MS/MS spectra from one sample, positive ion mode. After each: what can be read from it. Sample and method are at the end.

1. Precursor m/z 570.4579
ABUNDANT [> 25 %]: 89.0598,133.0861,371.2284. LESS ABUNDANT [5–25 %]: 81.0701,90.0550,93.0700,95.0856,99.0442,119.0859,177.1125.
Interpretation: Likely formula C29H60O9 ([M+NH4]+, ion C29H64NO9+). Class: Organooxygen compounds. Estimated probability 0.91. RT 662 s.
Chance of each structure for C29H60O9 [M+NH4]+: CCCCCCCCCCCCCOCCOCCOCCOCCOCCOCCOCCOCCO 30%; CC(C)CCCCCCCCCCOCCOCCOCCOCCOCCOCCOCCOCCO 7%; something else 63%

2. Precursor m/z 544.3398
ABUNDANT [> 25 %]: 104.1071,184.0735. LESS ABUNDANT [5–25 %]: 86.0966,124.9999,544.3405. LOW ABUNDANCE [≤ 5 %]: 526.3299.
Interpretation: Lipid: LPC 20:4 (C28H50NO7P, [M+H]+). RT 597 s.

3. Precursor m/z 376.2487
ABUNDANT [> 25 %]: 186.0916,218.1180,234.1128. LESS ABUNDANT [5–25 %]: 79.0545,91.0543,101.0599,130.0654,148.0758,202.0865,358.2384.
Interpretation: Ion formula C22H34NO4+; adduct and structure open. Estimated probability 0.98. RT 630 s.

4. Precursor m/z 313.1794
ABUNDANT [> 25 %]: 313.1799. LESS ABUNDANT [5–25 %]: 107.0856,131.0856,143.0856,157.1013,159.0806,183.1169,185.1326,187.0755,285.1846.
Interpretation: Ion formula C20H25O3+; adduct and structure open. Estimated probability 0.94. RT 611 s.

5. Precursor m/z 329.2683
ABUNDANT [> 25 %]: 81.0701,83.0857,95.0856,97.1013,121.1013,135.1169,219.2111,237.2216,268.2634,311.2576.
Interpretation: Ion formula C19H37O4+; adduct and structure open. Class: Glycerolipids. Estimated probability 1.00. RT 587 s.

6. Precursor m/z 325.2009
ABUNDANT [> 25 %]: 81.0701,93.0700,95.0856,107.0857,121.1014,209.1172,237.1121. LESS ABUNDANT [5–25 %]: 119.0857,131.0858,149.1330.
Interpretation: Ion formula C18H29O5+; adduct and structure open. Another ion of the same compound would help confirm this. Estimated probability 0.92. RT 607 s.

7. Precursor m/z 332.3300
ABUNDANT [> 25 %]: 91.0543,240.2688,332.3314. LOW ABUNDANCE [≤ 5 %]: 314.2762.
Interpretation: [M]+ of C23H42N: Benzyl-dimethyl-tetradecylammonium, CCCCCCCCCCCCCC[N+](C)(C)Cc1ccccc1, or an isomer much like it. Estimated probability 0.98. RT 637 s.
Chance of each structure for C23H42N [M]+: Benzyl-dimethyl-tetradecylammonium, CCCCCCCCCCCCCC[N+](C)(C)Cc1ccccc1 98%; something else 2%

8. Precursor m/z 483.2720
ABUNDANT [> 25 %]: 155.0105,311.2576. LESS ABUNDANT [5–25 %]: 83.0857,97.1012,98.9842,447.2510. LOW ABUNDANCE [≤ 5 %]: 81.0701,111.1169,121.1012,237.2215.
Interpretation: Likely formula C22H43O9P ([M+H]+, ion C22H44O9P+). Estimated probability 0.99. RT 621 s.

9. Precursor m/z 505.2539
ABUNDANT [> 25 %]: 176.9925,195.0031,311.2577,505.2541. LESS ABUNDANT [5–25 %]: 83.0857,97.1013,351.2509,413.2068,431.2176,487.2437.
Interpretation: Lipid LPG 16:1 (C22H43O9P, [M+Na]+); chains and positions are not fixed. Estimated probability 0.99. RT 622 s.

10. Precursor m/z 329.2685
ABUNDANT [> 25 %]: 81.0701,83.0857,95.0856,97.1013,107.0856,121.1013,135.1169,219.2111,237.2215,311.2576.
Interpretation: Ion formula C19H37O4+; adduct and structure open. Estimated probability 1.00. RT 607 s.

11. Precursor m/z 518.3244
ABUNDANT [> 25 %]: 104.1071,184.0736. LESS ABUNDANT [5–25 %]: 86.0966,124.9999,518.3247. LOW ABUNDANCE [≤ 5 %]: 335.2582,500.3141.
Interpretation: [M+H]+ of LPC 18:3, C26H48NO7P (rule-based lipid annotation). RT 584 s.

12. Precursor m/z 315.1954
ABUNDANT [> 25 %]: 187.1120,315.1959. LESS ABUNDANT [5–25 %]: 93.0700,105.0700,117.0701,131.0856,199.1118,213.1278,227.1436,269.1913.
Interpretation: C20H26O3, [M+H]+: 1,4a-dimethyl-9-oxo-7-propan-2-yl-3,4,10,10a-tetrahydro-2H-phenanthrene-1-carboxylic acid or an isomer (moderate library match). CC(C)c1ccc2c(c1)C(=O)CC1C(C)(C(=O)O)CCCC21C. RT 609 s.

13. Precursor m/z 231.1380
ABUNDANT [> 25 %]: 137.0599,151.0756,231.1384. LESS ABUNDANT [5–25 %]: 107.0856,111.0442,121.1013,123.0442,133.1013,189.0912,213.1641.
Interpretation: Ion formula C15H19O2+; adduct and structure open. Estimated probability 1.00. RT 599 s.

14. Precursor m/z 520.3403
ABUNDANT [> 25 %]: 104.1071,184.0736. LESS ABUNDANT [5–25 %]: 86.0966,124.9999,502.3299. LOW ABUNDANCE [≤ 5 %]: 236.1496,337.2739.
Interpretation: Fragments are those of a lysophosphatidylcholine. Mass fits LPC 18:2, C26H50NO7P, as [M+H]+. RT 602 s.

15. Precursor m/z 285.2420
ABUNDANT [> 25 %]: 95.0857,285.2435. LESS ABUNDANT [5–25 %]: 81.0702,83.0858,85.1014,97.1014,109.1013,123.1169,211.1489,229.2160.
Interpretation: Ion formula C17H33O3+; adduct and structure open. Estimated probability 1.00. RT 600 s.

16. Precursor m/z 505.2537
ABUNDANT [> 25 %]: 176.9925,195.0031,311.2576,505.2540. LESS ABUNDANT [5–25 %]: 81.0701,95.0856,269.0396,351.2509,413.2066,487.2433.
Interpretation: Lipid LPG 16:1 (C22H43O9P, [M+Na]+); chains and positions are not fixed. Estimated probability 0.99. RT 599 s.

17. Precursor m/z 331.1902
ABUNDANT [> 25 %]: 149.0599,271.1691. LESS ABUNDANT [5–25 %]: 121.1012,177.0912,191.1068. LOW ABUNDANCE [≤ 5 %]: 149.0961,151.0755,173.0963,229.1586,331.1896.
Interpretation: Ion formula C20H27O4+; adduct and structure open. Estimated probability 1.00. RT 623 s.

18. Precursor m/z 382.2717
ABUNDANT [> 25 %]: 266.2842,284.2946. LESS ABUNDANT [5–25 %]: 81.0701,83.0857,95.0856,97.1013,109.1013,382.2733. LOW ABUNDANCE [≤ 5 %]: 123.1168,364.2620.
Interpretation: Level 3: C18H40NO5P | [M+H]+ | SPBP 18:0;O2 or isomer. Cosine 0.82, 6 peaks. RT 586 s.

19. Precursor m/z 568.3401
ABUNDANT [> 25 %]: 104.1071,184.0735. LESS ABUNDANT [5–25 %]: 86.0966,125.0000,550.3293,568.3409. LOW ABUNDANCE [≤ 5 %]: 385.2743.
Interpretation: Lipid: LPC 22:6 (C30H50NO7P, [M+H]+). RT 601 s.

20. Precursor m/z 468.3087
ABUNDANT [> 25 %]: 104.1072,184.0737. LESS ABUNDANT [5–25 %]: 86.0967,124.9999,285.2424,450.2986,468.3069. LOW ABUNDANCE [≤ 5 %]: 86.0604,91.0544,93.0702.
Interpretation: Fragments are those of a lysophosphatidylcholine. Mass fits LPC 14:0, C22H46NO7P, as [M+H]+. RT 583 s.

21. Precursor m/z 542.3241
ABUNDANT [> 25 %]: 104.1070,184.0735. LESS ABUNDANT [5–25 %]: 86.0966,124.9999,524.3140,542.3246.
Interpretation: Level 3: LPC 20:5 | C28H48NO7P | [M+H]+. RT 588 s.

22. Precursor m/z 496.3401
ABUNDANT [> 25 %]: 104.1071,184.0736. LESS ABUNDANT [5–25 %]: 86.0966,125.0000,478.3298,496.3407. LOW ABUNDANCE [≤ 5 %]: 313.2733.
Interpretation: lysophosphatidylcholine; LPC 16:0; C24H50NO7P; [M+H]+. RT 615 s.

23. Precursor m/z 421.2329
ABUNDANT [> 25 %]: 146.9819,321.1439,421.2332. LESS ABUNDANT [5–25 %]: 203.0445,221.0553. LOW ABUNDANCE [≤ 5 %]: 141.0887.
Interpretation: Likely formula C18H39O7P ([M+Na]+, ion C18H39NaO7P+). Class: Organic phosphoric acids and derivatives. Estimated probability 1.00. RT 625 s.
Chance of each structure for C18H39O7P [M+Na]+: Tri(butoxyethyl)phosphate, CCCCOCCOP(=O)(OCCOCCCC)OCCOCCCC 17%; something else 83%

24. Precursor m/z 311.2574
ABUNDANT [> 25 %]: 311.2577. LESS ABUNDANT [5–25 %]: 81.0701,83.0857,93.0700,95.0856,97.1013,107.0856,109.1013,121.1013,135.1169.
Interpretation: Ion formula C19H35O3+; adduct and structure open. Estimated probability 1.00. RT 601 s.

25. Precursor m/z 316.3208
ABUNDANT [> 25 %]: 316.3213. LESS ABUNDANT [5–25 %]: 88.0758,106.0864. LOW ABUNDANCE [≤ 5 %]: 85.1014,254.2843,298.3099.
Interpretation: Ion formula C19H42NO2+; adduct and structure open. Estimated probability 1.00. RT 597 s.

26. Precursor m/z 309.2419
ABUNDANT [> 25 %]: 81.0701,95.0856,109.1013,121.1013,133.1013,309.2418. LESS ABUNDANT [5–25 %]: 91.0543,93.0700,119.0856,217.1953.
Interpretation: Ion formula C19H33O3+; adduct and structure open. Estimated probability 1.00. RT 595 s.

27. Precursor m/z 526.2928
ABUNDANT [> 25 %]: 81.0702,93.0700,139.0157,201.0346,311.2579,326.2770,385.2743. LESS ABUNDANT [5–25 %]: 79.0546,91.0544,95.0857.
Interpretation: Level 3: LPE 22:6 | C27H44NO7P | [M+H]+. RT 600 s.

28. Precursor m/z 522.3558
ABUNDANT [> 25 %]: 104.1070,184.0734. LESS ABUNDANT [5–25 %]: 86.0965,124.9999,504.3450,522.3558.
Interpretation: lysophosphatidylcholine; LPC 18:1; C26H52NO7P; [M+H]+. RT 619 s.

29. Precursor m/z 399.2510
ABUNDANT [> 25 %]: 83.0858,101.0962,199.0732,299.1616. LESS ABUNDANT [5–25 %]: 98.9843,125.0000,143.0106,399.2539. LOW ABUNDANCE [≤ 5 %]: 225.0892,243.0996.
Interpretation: Tri(butoxyethyl)phosphate, C18H39O7P, [M+H]+, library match (level 2). SMILES CCCCOCCOP(=O)(OCCOCCCC)OCCOCCCC. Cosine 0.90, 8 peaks. RT 625 s.

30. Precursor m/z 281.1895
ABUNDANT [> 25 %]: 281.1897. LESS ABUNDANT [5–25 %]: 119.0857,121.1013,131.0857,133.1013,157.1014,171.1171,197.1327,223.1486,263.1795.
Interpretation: Ion formula C20H25O+; adduct and structure open. Estimated probability 1.00. RT 591 s.

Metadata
Source: Pseudo-nitzschia delicatissima
Acquired on: Q-Exactive
Study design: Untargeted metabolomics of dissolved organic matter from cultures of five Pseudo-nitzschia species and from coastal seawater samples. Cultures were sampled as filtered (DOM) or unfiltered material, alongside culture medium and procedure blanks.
This injection: material: culture dissolved organic matter; extract: unfiltered
Title: Pseudonitzschia Metabolomes
Keywords: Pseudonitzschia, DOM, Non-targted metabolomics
